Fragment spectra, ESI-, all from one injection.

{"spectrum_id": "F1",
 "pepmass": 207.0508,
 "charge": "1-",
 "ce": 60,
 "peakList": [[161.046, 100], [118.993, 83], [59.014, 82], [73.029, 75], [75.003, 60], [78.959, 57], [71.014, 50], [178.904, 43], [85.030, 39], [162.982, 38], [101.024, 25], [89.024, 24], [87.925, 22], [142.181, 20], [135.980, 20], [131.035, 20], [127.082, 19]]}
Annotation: Composition C7H11O7-; not identified further. RT 2.2 min.

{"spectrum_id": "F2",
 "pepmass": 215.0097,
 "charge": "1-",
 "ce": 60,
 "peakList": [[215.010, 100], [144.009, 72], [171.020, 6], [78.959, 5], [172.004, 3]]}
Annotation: C10H3N2O4-; most likely C10H4N2O4 as [M-H]-. No structure assigned. RT 2.2 min.
Ranked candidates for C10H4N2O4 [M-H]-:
  pyrrolo[3,4-f]isoindole-1,3,5,7-tetrone, O=c1[nH]c(=O)c2cc3c(=O)[nH]c(=O)c3cc12, p=0.49
  pyrrolo[3,4-e]isoindole-1,3,6,8-tetrone, O=c1[nH]c(=O)c2c1ccc1c(=O)[nH]c(=O)c12, p=0.11
  3,5-diiminofuro[3,4-f][2]benzofuran-1,7-dione, N=c1oc(=O)c2cc3c(=O)oc(=N)c3cc12, p=0.04
  not listed, p=0.36

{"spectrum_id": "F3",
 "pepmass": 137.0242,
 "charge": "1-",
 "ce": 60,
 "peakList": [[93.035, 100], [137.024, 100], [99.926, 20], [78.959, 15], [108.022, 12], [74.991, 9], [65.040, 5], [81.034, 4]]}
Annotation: Composition C7H5O3-; not identified further. Likely class: Benzene and substituted derivatives. RT 2.2 min.

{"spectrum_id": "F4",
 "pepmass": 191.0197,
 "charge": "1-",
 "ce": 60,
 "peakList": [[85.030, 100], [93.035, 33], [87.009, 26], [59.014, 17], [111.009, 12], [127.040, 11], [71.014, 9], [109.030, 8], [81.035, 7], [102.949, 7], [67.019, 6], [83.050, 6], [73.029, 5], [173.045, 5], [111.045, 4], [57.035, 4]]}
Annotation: Best structure, with high confidence: Citric acid, O=C(O)CC(O)(CC(=O)O)C(=O)O (C6H8O7, [M-H]-). Likely class: Carboxylic acids and derivatives. RT 2.2 min.
Ranked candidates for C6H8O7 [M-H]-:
  Citric acid, O=C(O)CC(O)(CC(=O)O)C(=O)O, p=0.92
  not listed, p=0.08

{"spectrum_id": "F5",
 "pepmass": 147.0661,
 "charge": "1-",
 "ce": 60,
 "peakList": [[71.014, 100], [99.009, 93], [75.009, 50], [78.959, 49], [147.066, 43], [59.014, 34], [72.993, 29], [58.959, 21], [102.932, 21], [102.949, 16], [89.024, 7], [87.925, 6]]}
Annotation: Composition C6H11O4-; not identified further. RT 2.2 min.

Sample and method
Instrument: Thermo Q Exactive Orbitrap
Preparation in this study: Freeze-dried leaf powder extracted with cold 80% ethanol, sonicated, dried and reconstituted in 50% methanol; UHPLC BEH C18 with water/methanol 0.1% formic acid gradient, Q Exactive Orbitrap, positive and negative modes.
Run details: method: negative mode; run type: pooled QC; chromatography: Reversed phase; ACQUITY UPLC BEH C18 (100 x 2.1mm,1.7um); material: Plant
Study: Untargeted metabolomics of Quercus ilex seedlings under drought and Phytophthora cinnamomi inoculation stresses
